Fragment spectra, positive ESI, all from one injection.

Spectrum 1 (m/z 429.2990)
269.1895	100	C19H25O+
411.2884	94	C27H39O3+ (H2O lost)
429.2988	78	C27H41O4+ precursor
113.0595	60	C6H9O2+
412.2858	59
85.0646	54	C5H9O+
214.1070	52
393.2779	31	C27H37O2+ (2 H2O lost)
353.2466	24	C24H33O2+ (C3H8O2 lost)
267.1739	21	C19H23O+
299.2362	19	C21H31O+
251.1788	17	C19H23+
170.1171	14
67.0542	13	C5H7+
270.1930	12
95.0489	12	C6H7O+
394.2765	12
161.1321	11	C12H17+
281.2256	11	C21H29+
145.1009	9	C11H13+
297.2207	9	C21H29O+
211.1477	8	C16H19+
Composition C27H41O4+; not identified further. Class: Steroids and steroid derivatives. (p = 1.00). tR 367 s.

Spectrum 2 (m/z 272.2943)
272.2944	100	C17H38NO+ precursor
62.0602	19	C2H8NO+
57.0701	10	C4H9+
71.0855	8	C5H11+
85.1010	5	C6H13+
201.1270	3
258.0516	1
231.1739	1
255.0648	1
244.2049	1
81.0697	1	C6H9+
241.0490	1
95.0854	1	C7H11+
254.2839	1
213.1637	1
109.1010	1
255.1737	1
159.1166	1
245.0792	1
145.1010	1
69.0699	1
C17H38NO+; most likely C17H37NO as [M+H]+. No structure assigned. (p = 0.96). tR 369 s.
Candidates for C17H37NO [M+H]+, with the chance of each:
- CCCCCCCCCCCCCC(C)NCCO (in silico) (12%)
- 2-pentadecoxyethanamine, CCCCCCCCCCCCCCCOCCN (10%)
- none of these (78%)

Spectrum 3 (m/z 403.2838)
403.2840	100	C25H39O4+ precursor
95.0854	40	C7H11+
135.1166	32	C10H15+
107.0853	27	C8H11+
81.0698	25	C6H9+
109.1010	22	C8H13+
93.0697	21	C7H9+
133.1010	21	C10H13+
121.1010	20
161.1322	19	C12H17+
147.1165	19	C11H15+
119.0853	18	C9H11+
123.0802	17	C8H11O+
159.1165	15	C12H15+
339.2673	15	C24H35O+ (CH2O2 + H2O lost)
385.2735	15	C25H37O3+ (H2O lost)
145.1008	14	C11H13+
187.1478	14	C14H19+
105.0696	14	C8H9+
135.0802	14	C9H11O+
357.2786	13	C24H37O2+ (CH2O2 lost)
151.1114	12	C10H15O+
Composition C25H39O4+; not identified further. (p = 1.00). tR 373 s.

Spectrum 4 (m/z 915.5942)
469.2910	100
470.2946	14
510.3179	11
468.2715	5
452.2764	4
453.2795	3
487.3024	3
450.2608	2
No confident match or formula. tR 367 s.

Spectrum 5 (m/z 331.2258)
83.0854	100	C6H11+
59.0493	71	C3H7O+
313.2154	55	C21H29O2+ (H2O lost)
331.2259	50	C21H31O3+ precursor
109.1010	50	C8H13+
55.0545	41	C4H7+
191.1063	37	C12H15O2+
163.1478	32	C12H19+
95.0490	28	C6H7O+
107.0854	28	C8H11+
161.1321	27	C12H17+
295.2040	27
135.1166	26	C10H15+
123.0438	26	C7H7O2+
95.0853	25	C7H11+
191.1791	25	C14H23+
141.0544	24	C7H9O3+
121.1010	24
81.0698	23	C6H9+
188.0551	20
189.1635	20	C14H21+
285.2206	18	C20H29O+ (CH2O2 lost)
Composition C21H31O3+; not identified further. (p = 1.00). tR 369 s.

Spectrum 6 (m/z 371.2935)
371.2958	100	C25H39O2+ precursor
353.2832	62	C25H37O+ (H2O lost)
95.0854	45	C7H11+
119.0853	44	C9H11+
109.1010	40	C8H13+
81.0698	39	C6H9+
107.0853	37	C8H11+
121.1010	36
135.1166	33	C10H15+
149.1322	28	C11H17+
269.1897	27	C19H25O+
147.0649	26
93.0697	26	C7H9+
255.2101	25	C19H27+
147.1165	25	C11H15+
159.1165	23	C12H15+
123.1166	23	C9H15+
129.0544	22
145.1009	22	C11H13+
133.1009	22	C10H13+
161.1322	21	C12H17+
105.0697	20	C8H9+
Composition C25H39O2+; not identified further. (p = 1.00). tR 371 s.

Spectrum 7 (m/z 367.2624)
367.2621	100	C25H35O2+ precursor
349.2517	37	C25H33O+ (H2O lost)
213.1270	18	C15H17O+
95.0853	10	C7H11+
135.1166	8	C10H15+
107.0853	7	C8H11+
350.2548	7
185.1322	6	C14H17+
109.1010	6	C8H13+
231.1375	6	C15H19O2+
81.0697	6	C6H9+
119.0853	6	C9H11+
163.1477	5	C12H19+
339.2672	5	C24H35O+ (CO lost)
149.1322	5	C11H17+
321.2570	5	C24H33+ (CH2O2 lost)
121.1010	5
93.0697	4	C7H9+
159.1165	4	C12H15+
201.1634	4	C15H21+
161.1320	4	C12H17+
133.1009	4	C10H13+
Composition C25H35O2+; not identified further. Class: Prenol lipids. (p = 1.00). tR 379 s.

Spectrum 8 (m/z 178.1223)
178.1222	100	C11H16NO+ precursor
119.0490	32	C8H7O+ (C3H9N lost)
149.0595	25
58.0653	15	C3H8N+
133.0646	14	C9H9O+ (C2H7N lost)
91.0541	7	C7H7+ (C4H9NO lost)
160.0390	6
150.0910	5	C9H12NO+ (C2H4 lost)
160.0754	5
161.0594	5
137.0597	5
105.0698	5	C8H9+ (C3H7NO lost)
138.0546	4
136.0755	4	C8H10NO+ (C3H6 lost)
95.0854	3	C7H11+ (C4H5NO lost)
120.0441	3	C7H6NO+ (C4H10 lost)
133.1009	3	C10H13+ (CH3NO lost)
81.0698	3	C6H9+ (C5H7NO lost)
88.0214	2
121.1010	2
161.1323	2
119.0852	2	C9H11+ (C2H5NO lost)
Composition C11H16NO+; not identified further. (p = 0.96). tR 379 s.
Candidates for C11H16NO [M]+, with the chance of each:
- (2-formylphenyl)methyl-trimethylazanium, C[N+](C)(C)Cc1ccccc1C=O (25%)
- trimethyl(phenacyl)azanium, C[N+](C)(C)CC(=O)c1ccccc1 (4%)
- (3-formylphenyl)methyl-trimethylazanium, C[N+](C)(C)Cc1cccc(C=O)c1 (3%)
- none of these (68%)

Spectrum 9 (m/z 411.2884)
269.1895	100	C19H25O+
85.0646	54	C5H9O+
113.0595	40	C6H9O2+
411.2882	33	C27H39O3+ precursor
393.2779	17	C27H37O2+ (H2O lost)
251.1788	14	C19H23+
270.1929	13
297.2205	12	C21H29O+
67.0542	11	C5H7+
299.2361	9	C21H31O+
159.1164	9	C12H15+
199.1476	7	C15H19+
145.1009	7	C11H13+
353.2466	6	C24H33O2+ (C3H6O lost)
281.2254	6	C21H29+
211.1476	5	C16H19+
375.2671	4	C27H35O+ (2 H2O lost)
394.2801	4
57.0701	4	C4H9+
95.0490	4
173.1320	4
147.1165	3
Composition C27H39O3+; not identified further. Class: Steroids and steroid derivatives. (p = 1.00). tR 370 s.

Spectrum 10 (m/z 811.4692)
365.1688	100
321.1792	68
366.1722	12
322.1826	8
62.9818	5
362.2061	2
No confident match or formula. tR 368 s.

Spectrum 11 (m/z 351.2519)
179.1428	100	C12H19O+
71.0855	43	C5H11+
351.2533	38	C21H35O4+ precursor
99.0803	38	C6H11O+
277.2158	35	C18H29O2+ (C3H6O2 lost)
93.0698	33	C7H9+
135.1167	33	C10H15+
81.0698	30	C6H9+
121.1010	25
95.0854	23	C7H11+
107.0854	23	C8H11+
67.0543	19	C5H7+
79.0541	18	C6H7+
151.1116	16	C10H15O+
161.1323	16	C12H17+
91.0541	13	C7H7+
109.1011	13	C8H13+
119.0854	12	C9H11+
133.1010	12	C10H13+
149.1324	11	C11H17+
105.0698	11	C8H9+
69.0698	9	C5H9+
Composition C21H35O4+; not identified further. (p = 1.00). tR 371 s.

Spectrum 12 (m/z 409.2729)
349.2517	100	C25H33O+ (C2H4O2 lost)
321.2568	26	C24H33+ (C3H4O3 lost)
350.2550	18
409.2722	16	C27H37O3+ precursor
213.1270	11	C15H17O+
185.1322	10	C14H17+
322.2603	4
135.1166	4	C10H15+
255.1740	4	C18H23O+
95.0854	4
107.0853	3
367.2621	3
157.1009	3
171.1165	3
307.2050	3
211.1478	3
147.0801	2
81.0698	2
109.1010	2
Composition C27H37O3+; not identified further. (p = 0.96). tR 374 s.

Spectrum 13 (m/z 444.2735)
214.1069	100	C10H16NO4+
170.1172	51	C9H16NO2+
213.1633	43	C16H21+
231.1739	29	C16H23O+
426.2633	25	C26H36NO4+ (H2O lost)
408.2523	25	C26H34NO3+ (2 H2O lost)
409.2723	22
306.1692	21	C17H24NO4+
111.0802	14	C7H11O+
109.1010	12	C8H13+
444.2731	12	C26H38NO5+ precursor
427.2794	11
95.0854	10	C7H11+
229.1584	10	C16H21O+
196.0964	8	C10H14NO3+
97.0646	8	C6H9O+
182.1172	7	C10H16NO2+
398.2680	7	C25H36NO3+ (CH2O2 lost)
121.1009	7
100.1119	7	C6H14N+
215.1105	7
380.2576	7	C25H34NO2+ (CH2O2 + H2O lost)
Composition C26H38NO5+; not identified further. (p = 1.00). tR 370 s.

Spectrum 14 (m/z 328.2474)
310.2371	100	C18H32NO3+ (H2O lost)
71.0491	87	C4H7O+
240.1954	22	C14H26NO2+ (C4H8O2 lost)
328.2513	16	C18H34NO4+ precursor
125.0959	16	C8H13O+
69.0699	16	C5H9+
95.0854	15	C7H11+
55.0545	15	C4H7+
83.0854	13	C6H11+
97.1011	12	C7H13+
109.1011	12	C8H13+
81.0698	12	C6H9+
100.0755	11	C5H10NO+
311.2403	11
292.2267	10	C18H30NO2+ (2 H2O lost)
287.1999	8
67.0543	8	C5H7+
86.0599	7	C4H8NO+
248.2361	6	C17H30N+ (CH4O4 lost)
293.2112	6	C18H29O3+ (H2O + NH3 lost)
93.0698	6	C7H9+
107.0852	6	C8H11+
Composition C18H34NO4+; not identified further. (p = 0.99). tR 368 s.

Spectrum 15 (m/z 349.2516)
349.2516	100	C25H33O+ precursor
321.2565	14	C24H33+ (CO lost)
213.1269	14	C15H17O+
185.1321	8	C14H17+
95.0853	5	C7H11+
135.1166	3	C10H15+
107.0853	3	C8H11+
255.1738	3	C18H23O+ (C7H10 lost)
189.1634	3	C14H21+
109.1010	3	C8H13+
81.0697	2	C6H9+
163.1478	2	C12H19+
157.1008	2	C12H13+
171.1165	2	C13H15+
253.1582	2	C18H21O+ (C7H12 lost)
307.2050	2	C22H27O+ (C3H6 lost)
119.0853	2	C9H11+
322.2603	2
121.1009	2
199.1112	2	C14H15O+
93.0697	2	C7H9+
149.1322	2	C11H17+
Composition C25H33O+; not identified further. (p = 0.93). tR 376 s.

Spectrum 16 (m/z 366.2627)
89.0596	100
95.0854	86	C7H11+
161.1323	69	C12H17+
263.1992	64	C17H27O2+
71.0856	63	C5H11+
109.1010	62	C8H13+
107.0854	61	C8H11+
81.0698	61	C6H9+
119.0856	57	C9H11+
121.1011	56
147.1167	56	C11H15+
133.1010	51	C10H13+
99.0804	46	C6H11O+
105.0698	45	C8H9+
291.1963	42
187.1481	41	C14H19+
145.1013	41	C11H13+
93.0697	40	C7H9+
159.1167	39	C12H15+
135.1165	38	C10H15+
133.0859	37
171.1168	36	C13H15+
C21H36NO4+; most likely C21H32O4 as [M+NH4]+. No structure assigned. (p = 0.91). tR 368 s.

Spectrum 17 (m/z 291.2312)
291.2313	100	C19H31O2+ precursor
217.1946	74	C16H25+ (C3H6O2 lost)
259.2051	44	C18H27O+ (CH4O lost)
93.0697	33	C7H9+
133.1009	31	C10H13+
81.0697	27	C6H9+
147.1165	27	C11H15+
241.1945	26	C18H25+ (CH6O2 lost)
119.0853	25	C9H11+
121.1009	24
107.0853	22	C8H11+
95.0853	21	C7H11+
175.1478	21	C13H19+
105.0697	19	C8H9+
161.1321	19	C12H17+
67.0542	18	C5H7+
171.1164	16
175.1115	15	C12H15O+
79.0541	15	C6H7+
231.2101	14	C17H27+ (C2H4O2 lost)
149.1322	14	C11H17+
69.0698	13	C5H9+
Composition C19H31O2+; not identified further. (p = 1.00). tR 367 s.

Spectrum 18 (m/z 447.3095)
269.1895	100	C19H25O+
429.2987	78	C27H41O4+ (H2O lost)
447.3093	70	C27H43O5+ precursor
113.0595	64	C6H9O2+
85.0646	63	C5H9O+
411.2882	36	C27H39O3+ (2 H2O lost)
299.2362	22	C21H31O+
393.2779	19	C27H37O2+ (3 H2O lost)
251.1787	17
430.3018	15
281.2255	15	C21H29+
371.2569	14	C24H35O3+ (C3H8O2 lost)
267.1738	14
67.0542	13	C5H7+
95.0489	12	C6H7O+
270.1930	11
287.1999	10	C19H27O2+
353.2468	9	C24H33O2+ (C3H10O3 lost)
143.1064	9	C8H15O2+
283.2046	8	C20H27O+
297.2200	8	C21H29O+
145.1010	7	C11H13+
Composition C27H43O5+; not identified further. Class: Steroids and steroid derivatives. (p = 1.00). tR 369 s.

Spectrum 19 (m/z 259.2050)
259.2051	100	C18H27O+ precursor
241.1946	51	C18H25+ (H2O lost)
171.1164	17	C13H15+ (C5H12O lost)
105.0697	15	C8H9+
175.1478	13	C13H19+ (C5H8O lost)
215.1791	12	C16H23+ (C2H4O lost)
145.1009	11	C11H13+
161.1321	11	C12H17+ (C6H10O lost)
157.1009	10	C12H13+
185.1322	10	C14H17+ (C4H10O lost)
159.1165	10	C12H15+
199.1478	9	C15H19+ (C3H8O lost)
119.0854	9	C9H11+
131.0853	8	C10H11+
133.1010	7	C10H13+
95.0854	7	C7H11+
147.1166	7	C11H15+
217.1945	7	C16H25+ (C2H2O lost)
99.0803	6	C6H11O+
173.1321	6	C13H17+ (C5H10O lost)
109.1011	5	C8H13+
242.1980	5
Composition C18H27O+; not identified further. Class: Fatty Acyls. (p = 1.00) Co-elutes with scan 17, which gives this ion as a fragment: possibly formed in the source. tR 367 s.

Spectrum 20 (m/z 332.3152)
332.3152	100	C19H42NO3+ precursor
284.2943	28	C18H38NO+ (CH4O2 lost)
122.0810	9	C4H12NO3+
74.0599	7	C3H8NO+
88.0755	5	C4H10NO+
56.0497	4	C3H6N+
58.0653	4	C3H8N+
118.0860	3	C5H12NO2+
285.2975	3
57.0701	3	C4H9+
314.3046	2	C19H40NO2+ (H2O lost)
71.0855	2	C5H11+
163.1476	2	C12H19+
188.0550	2
205.1196	2
60.0446	1	C2H6NO+
85.1010	1	C6H13+
304.1902	1
86.0598	1	C4H8NO+
173.1323	1
69.0698	1
152.0340	1
Ion formula probably C19H42NO3+. (p = 0.82). tR 379 s.

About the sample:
Source: Alternaria
Mass spectrometer: Q Exactive
Method: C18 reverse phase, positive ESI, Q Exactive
Material: fungal culture extract
Extract: ethyl acetate
Time: 3 weeks
Data set: Chemical and Genetic Fungal Diversity
Tags: LCMS, ALTERNARIA
